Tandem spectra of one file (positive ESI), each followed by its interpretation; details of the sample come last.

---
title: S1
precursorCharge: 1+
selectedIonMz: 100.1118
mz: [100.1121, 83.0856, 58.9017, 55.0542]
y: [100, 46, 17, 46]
ann: ["precursor", "C6H11+ (NH3 lost)", null, "C4H7+ (C2H7N lost)"]
Result: Composition C6H14N+; not identified further. Confidence 1.00. Eluted at 70 s. Energy setting: 50.

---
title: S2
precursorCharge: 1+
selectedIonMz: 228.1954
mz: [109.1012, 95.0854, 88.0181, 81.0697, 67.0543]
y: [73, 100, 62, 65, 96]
ann: ["C8H13+", "C7H11+", null, "C6H9+", "C5H7+"]
Result: Composition C13H26NO2+; not identified further. Confidence 0.99. Eluted at 75 s. Energy setting: 50.

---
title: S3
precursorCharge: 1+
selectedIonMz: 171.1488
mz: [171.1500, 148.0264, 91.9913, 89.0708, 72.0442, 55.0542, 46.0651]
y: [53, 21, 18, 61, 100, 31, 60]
ann: ["precursor", null, null, "C3H9N2O+ (C6H10 lost)", "C3H6NO+ (C6H13N lost)", "C4H7+", "C2H8N+"]
Result: [M+H]+ of C9H18N2O: 3-Cyclohexyl-1,1-dimethylurea, CN(C)C(=O)NC1CCCCC1. Confidence 0.90. Eluted at 69 s. Energy setting: 50.
Ranked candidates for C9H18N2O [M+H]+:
3-Cyclohexyl-1,1-dimethylurea, CN(C)C(=O)NC1CCCCC1 90%
other 10%

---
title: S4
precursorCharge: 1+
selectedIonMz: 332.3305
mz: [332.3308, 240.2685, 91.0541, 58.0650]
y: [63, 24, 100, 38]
ann: ["precursor", "C16H34N+ (C7H8 lost)", "C7H7+", "C3H8N+"]
Result: [M]+ of C23H42N: Benzyl-dimethyl-tetradecylammonium, CCCCCCCCCCCCCC[N+](C)(C)Cc1ccccc1, or an isomer much like it. Confidence 0.97. Eluted at 76 s. Energy setting: 50.
Ranked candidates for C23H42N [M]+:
Benzyl-dimethyl-tetradecylammonium, CCCCCCCCCCCCCC[N+](C)(C)Cc1ccccc1 97%
other 3%

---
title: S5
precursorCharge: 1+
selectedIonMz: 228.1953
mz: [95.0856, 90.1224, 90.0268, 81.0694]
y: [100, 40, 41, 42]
ann: ["C7H11+", null, null, "C6H9+"]
Result: Composition C13H26NO2+; not identified further. Confidence 1.00. Eluted at 70 s. Energy setting: 50.

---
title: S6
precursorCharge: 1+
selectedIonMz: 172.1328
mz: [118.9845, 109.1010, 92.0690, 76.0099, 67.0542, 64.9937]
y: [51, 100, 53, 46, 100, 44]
ann: [null, "C8H13+ (CH5NO2 lost)", null, null, "C5H7+", null]
Result: Composition C9H18NO2+; not identified further. Confidence 0.96. Eluted at 74 s. Energy setting: 50.

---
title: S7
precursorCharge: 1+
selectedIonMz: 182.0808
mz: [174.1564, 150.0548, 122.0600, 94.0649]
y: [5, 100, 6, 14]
ann: [null, "C8H8NO2+ (CH4O lost)", "C7H8NO+ (C2H4O2 lost)", "C6H8N+ (C3H4O3 lost)"]
Result: Likely formula C9H11NO3 ([M+H]+, ion C9H12NO3+). Confidence 0.98. Eluted at 68 s. Energy setting: 50.
Ranked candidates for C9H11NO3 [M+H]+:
3-hydroxy-5-(methoxymethyl)-2-methylpyridine-4-carbaldehyde, COCc1cnc(C)c(O)c1C=O 13%
1-methoxy-6-methyl-1,3-dihydrofuro[3,4-c]pyridin-7-ol, COC1OCc2cnc(C)c(O)c21 7%
other 80%

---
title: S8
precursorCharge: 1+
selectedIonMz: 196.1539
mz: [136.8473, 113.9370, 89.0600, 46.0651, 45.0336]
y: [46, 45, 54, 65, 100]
ann: [null, null, "C4H9O2+", "C2H8N+", "C2H5O+"]
Result: Composition C8H22NO4+; not identified further. Confidence 0.95. Eluted at 70 s. Energy setting: 50.
Ranked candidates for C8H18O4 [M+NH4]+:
2-(2-(2-ethoxyethoxy)ethoxy)ethanol, COCCOCCOCCOC 11%
other 89%

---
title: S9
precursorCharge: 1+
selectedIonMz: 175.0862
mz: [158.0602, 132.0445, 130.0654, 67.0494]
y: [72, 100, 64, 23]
ann: ["C10H8NO+ (NH3 lost)", "C8H6NO+ (C2H5N lost)", "C9H8N+ (CH3NO lost)", null]
Result: Likely formula C10H10N2O ([M+H]+, ion C10H11N2O+). Confidence 0.94. Eluted at 71 s. Energy setting: 50.
Ranked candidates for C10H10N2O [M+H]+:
indole-3-acetamide, NC(=O)Cc1c[nH]c2ccccc12 34%
other 66%

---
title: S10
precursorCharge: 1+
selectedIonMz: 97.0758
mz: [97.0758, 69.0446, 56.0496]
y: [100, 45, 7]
ann: ["precursor", "C3H5N2+ (C2H4 lost)", "C3H6N+ (C2H3N lost)"]
Result: Composition C5H9N2+; not identified further. Confidence 1.00. Eluted at 69 s. Energy setting: 50.

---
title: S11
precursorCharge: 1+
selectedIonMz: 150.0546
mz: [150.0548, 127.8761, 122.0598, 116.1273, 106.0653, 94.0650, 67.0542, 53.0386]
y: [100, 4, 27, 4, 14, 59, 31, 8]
ann: ["precursor", null, "C7H8NO+ (CO lost)", null, "C7H8N+ (CO2 lost)", "C6H8N+ (C2O2 lost)", "C5H7+ (C3HNO2 lost)", "C4H5+ (C4H3NO2 lost)"]
Result: Composition C8H8NO2+; not identified further. Class: Pyridines and derivatives. Confidence 1.00. Eluted at 72 s. Energy setting: 50.

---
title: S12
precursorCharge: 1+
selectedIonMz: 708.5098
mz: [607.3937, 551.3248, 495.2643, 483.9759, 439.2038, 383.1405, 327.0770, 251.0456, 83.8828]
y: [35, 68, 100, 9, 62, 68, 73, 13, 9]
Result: No confident match or formula. Eluted at 69 s. Energy setting: 50.

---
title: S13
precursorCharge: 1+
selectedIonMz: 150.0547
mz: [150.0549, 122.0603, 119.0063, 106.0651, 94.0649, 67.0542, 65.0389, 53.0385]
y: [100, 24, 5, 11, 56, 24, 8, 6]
ann: ["precursor", "C7H8NO+ (CO lost)", null, "C7H8N+ (CO2 lost)", "C6H8N+ (C2O2 lost)", "C5H7+ (C3HNO2 lost)", "C5H5+ (C3H3NO2 lost)", "C4H5+ (C4H3NO2 lost)"]
Result: Pyridoxal, C8H9NO3, [M+H-H2O]+, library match (level 2). SMILES Cc1ncc(CO)c(C=O)c1O. Eluted at 77 s. Energy setting: 50.

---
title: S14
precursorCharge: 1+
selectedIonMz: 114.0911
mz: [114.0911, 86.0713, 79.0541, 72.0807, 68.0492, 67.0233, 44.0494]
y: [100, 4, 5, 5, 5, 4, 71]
ann: ["precursor", null, "C6H7+ (H2O + NH3 lost)", "C4H10N+ (C2H2O lost)", "C4H6N+ (C2H6O lost)", null, "C2H6N+ (C4H6O lost)"]
Result: Composition C6H12NO+; not identified further. Confidence 0.98. Eluted at 67 s. Energy setting: 50.

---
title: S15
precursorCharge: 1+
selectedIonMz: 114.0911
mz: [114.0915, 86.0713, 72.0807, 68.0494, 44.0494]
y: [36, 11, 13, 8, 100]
ann: ["precursor", null, "C4H10N+ (C2H2O lost)", "C4H6N+ (C2H6O lost)", "C2H6N+ (C4H6O lost)"]
Result: Composition C6H12NO+; not identified further. Confidence 0.97. Eluted at 81 s. Energy setting: 50.

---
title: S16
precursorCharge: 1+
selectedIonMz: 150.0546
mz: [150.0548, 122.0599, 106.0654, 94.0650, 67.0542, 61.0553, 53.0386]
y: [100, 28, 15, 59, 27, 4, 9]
ann: ["precursor", "C7H8NO+ (CO lost)", "C7H8N+ (CO2 lost)", "C6H8N+ (C2O2 lost)", "C5H7+ (C3HNO2 lost)", null, "C4H5+ (C4H3NO2 lost)"]
Result: Composition C8H8NO2+; not identified further. Confidence 1.00. Eluted at 82 s. Energy setting: 50.

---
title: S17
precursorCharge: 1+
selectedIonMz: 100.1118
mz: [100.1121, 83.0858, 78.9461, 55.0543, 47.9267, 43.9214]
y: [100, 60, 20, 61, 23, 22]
ann: ["precursor", "C6H11+ (NH3 lost)", null, "C4H7+ (C2H7N lost)", null, null]
Result: Composition C6H14N+; not identified further. Confidence 1.00. Eluted at 74 s. Energy setting: 50.

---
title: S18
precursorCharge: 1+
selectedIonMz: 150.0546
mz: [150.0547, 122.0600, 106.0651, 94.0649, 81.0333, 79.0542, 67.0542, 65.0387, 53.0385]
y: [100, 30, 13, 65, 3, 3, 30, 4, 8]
ann: ["precursor", "C7H8NO+ (CO lost)", "C7H8N+ (CO2 lost)", "C6H8N+ (C2O2 lost)", "C5H5O+ (C3H3NO lost)", "C6H7+ (C2HNO2 lost)", "C5H7+ (C3HNO2 lost)", "C5H5+ (C3H3NO2 lost)", "C4H5+ (C4H3NO2 lost)"]
Result: Composition C8H8NO2+; not identified further. Confidence 1.00. Eluted at 68 s. Energy setting: 50.

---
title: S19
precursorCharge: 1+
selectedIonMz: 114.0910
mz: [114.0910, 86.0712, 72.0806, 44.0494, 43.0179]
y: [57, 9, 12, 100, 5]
ann: ["precursor", null, "C4H10N+ (C2H2O lost)", "C2H6N+ (C4H6O lost)", "C2H3O+ (C4H9N lost)"]
Result: Composition C6H12NO+; not identified further. Confidence 0.97. Eluted at 76 s. Energy setting: 50.

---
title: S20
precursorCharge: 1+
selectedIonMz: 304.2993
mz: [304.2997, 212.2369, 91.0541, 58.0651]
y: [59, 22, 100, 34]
ann: ["precursor", "C14H30N+ (C7H8 lost)", "C7H7+", "C3H8N+"]
Result: [M]+ of C21H38N: Benzododecinium, CCCCCCCCCCCC[N+](C)(C)Cc1ccccc1, or an isomer much like it. Confidence 0.97. Eluted at 68 s. Energy setting: 50.
Ranked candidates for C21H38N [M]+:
Benzododecinium, CCCCCCCCCCCC[N+](C)(C)Cc1ccccc1 97%
other 3%

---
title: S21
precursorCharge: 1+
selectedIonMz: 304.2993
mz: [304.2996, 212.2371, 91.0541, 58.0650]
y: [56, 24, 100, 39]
ann: ["precursor", "C14H30N+ (C7H8 lost)", "C7H7+", "C3H8N+"]
Result: [M]+ of C21H38N: Benzododecinium, CCCCCCCCCCCC[N+](C)(C)Cc1ccccc1, or an isomer much like it. Confidence 0.97. Eluted at 77 s. Energy setting: 50.
Ranked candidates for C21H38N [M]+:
Benzododecinium, CCCCCCCCCCCC[N+](C)(C)Cc1ccccc1 97%
other 3%

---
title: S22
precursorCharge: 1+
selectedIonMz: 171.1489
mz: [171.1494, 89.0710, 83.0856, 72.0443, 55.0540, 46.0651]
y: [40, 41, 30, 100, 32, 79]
ann: ["precursor", "C3H9N2O+ (C6H10 lost)", "C6H11+ (*C1CCCCC1)", "C3H6NO+ (C6H13N lost)", "C4H7+", "C2H8N+"]
Result: [M+H]+ of C9H18N2O: 3-Cyclohexyl-1,1-dimethylurea, CN(C)C(=O)NC1CCCCC1. Class: Organic carbonic acids and derivatives. Confidence 0.92. Eluted at 73 s. Energy setting: 50.
Ranked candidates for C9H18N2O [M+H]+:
3-Cyclohexyl-1,1-dimethylurea, CN(C)C(=O)NC1CCCCC1 92%
other 8%

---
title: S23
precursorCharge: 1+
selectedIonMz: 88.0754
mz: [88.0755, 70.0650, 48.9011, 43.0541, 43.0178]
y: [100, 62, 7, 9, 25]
ann: ["precursor", "C4H8N+ (H2O lost)", null, "C3H7+ (CH3NO lost)", "C2H3O+ (C2H7N lost)"]
Result: Likely formula C4H9NO ([M+H]+, ion C4H10NO+). Confidence 0.93. Eluted at 69 s. Energy setting: 50.
Ranked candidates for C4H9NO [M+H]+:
3-aminobutan-2-one, CC(=O)C(C)N 19%
other 81%

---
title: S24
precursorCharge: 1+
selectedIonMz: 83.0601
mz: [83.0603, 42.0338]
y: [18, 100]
ann: ["precursor", "C2H4N+ (C2H3N lost)"]
Result: Composition C4H7N2+; not identified further. Confidence 0.95. Eluted at 79 s. Energy setting: 50.

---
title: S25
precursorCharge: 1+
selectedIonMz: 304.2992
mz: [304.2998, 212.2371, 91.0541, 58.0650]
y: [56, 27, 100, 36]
ann: ["precursor", "C14H30N+ (C7H8 lost)", "C7H7+", "C3H8N+"]
Result: Composition C21H38N+; not identified further. Confidence 1.00. Eluted at 72 s. Energy setting: 50.

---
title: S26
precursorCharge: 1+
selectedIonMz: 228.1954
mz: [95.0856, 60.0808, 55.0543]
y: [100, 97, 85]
ann: ["C7H11+", "C3H10N+", "C4H7+"]
Result: Composition C13H26NO2+; not identified further. Confidence 0.98. Eluted at 80 s. Energy setting: 50.

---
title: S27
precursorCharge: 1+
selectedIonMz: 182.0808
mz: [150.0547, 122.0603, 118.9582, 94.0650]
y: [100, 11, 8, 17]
ann: ["C8H8NO2+ (CH4O lost)", "C7H8NO+ (C2H4O2 lost)", null, "C6H8N+ (C3H4O3 lost)"]
Result: Likely formula C9H11NO3 ([M+H]+, ion C9H12NO3+). Confidence 0.98. Eluted at 82 s. Energy setting: 50.
Ranked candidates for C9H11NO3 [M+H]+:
3-hydroxy-5-(methoxymethyl)-2-methylpyridine-4-carbaldehyde, COCc1cnc(C)c(O)c1C=O 13%
1-methoxy-6-methyl-1,3-dihydrofuro[3,4-c]pyridin-7-ol, COC1OCc2cnc(C)c(O)c21 7%
other 80%

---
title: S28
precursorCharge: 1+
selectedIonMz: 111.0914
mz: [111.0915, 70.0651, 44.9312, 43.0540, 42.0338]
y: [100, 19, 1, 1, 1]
ann: ["precursor", "C4H8N+ (C2H3N lost)", null, "C3H7+ (C3H4N2 lost)", "C2H4N+ (C4H7N lost)"]
Result: Composition C6H11N2+; not identified further. Confidence 0.99. Eluted at 78 s. Energy setting: 50.

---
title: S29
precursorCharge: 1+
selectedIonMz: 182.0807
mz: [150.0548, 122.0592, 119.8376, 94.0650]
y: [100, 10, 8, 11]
ann: ["C8H8NO2+ (CH4O lost)", "C7H8NO+ (C2H4O2 lost)", null, "C6H8N+ (C3H4O3 lost)"]
Result: Likely formula C9H11NO3 ([M+H]+, ion C9H12NO3+). Confidence 0.98. Eluted at 72 s. Energy setting: 50.
Ranked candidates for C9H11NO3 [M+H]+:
3-hydroxy-5-(methoxymethyl)-2-methylpyridine-4-carbaldehyde, COCc1cnc(C)c(O)c1C=O 13%
1-methoxy-6-methyl-1,3-dihydrofuro[3,4-c]pyridin-7-ol, COC1OCc2cnc(C)c(O)c21 7%
other 80%

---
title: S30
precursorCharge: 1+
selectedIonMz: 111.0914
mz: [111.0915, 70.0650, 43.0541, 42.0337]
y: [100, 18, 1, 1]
ann: ["precursor", "C4H8N+ (C2H3N lost)", "C3H7+ (C3H4N2 lost)", "C2H4N+ (C4H7N lost)"]
Result: Composition C6H11N2+; not identified further. Confidence 0.99. Eluted at 68 s. Energy setting: 50.

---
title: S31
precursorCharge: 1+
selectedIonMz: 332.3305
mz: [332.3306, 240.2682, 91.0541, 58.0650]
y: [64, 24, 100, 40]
ann: ["precursor", "C16H34N+ (C7H8 lost)", "C7H7+", "C3H8N+"]
Result: [M]+ of C23H42N: Benzyl-dimethyl-tetradecylammonium, CCCCCCCCCCCCCC[N+](C)(C)Cc1ccccc1, or an isomer much like it. Confidence 0.97. Eluted at 81 s. Energy setting: 50.
Ranked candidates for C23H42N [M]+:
Benzyl-dimethyl-tetradecylammonium, CCCCCCCCCCCCCC[N+](C)(C)Cc1ccccc1 97%
other 3%

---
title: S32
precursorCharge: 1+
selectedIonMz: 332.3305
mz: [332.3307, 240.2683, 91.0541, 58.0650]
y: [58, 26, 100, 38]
ann: ["precursor", "C16H34N+ (C7H8 lost)", "C7H7+", "C3H8N+"]
Result: Composition C23H42N+; not identified further. Confidence 1.00. Eluted at 71 s. Energy setting: 50.

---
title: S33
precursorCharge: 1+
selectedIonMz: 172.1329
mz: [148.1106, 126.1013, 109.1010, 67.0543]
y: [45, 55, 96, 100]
ann: [null, null, "C8H13+ (CH5NO2 lost)", "C5H7+"]
Result: Composition C9H18NO2+; not identified further. Confidence 1.00. Eluted at 70 s. Energy setting: 50.

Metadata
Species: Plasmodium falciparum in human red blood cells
Mass spectrometer: Thermo Orbitrap Exploris 240
This injection: treatment: vehicle (DMSO); strain: PfD7-GFP; time: 8 h; health: infected; material: red blood cells; chromatography: HILIC; Atlantis Premier BEH Z-HILIC (100 x 2.1mm, 1.7um)
Project: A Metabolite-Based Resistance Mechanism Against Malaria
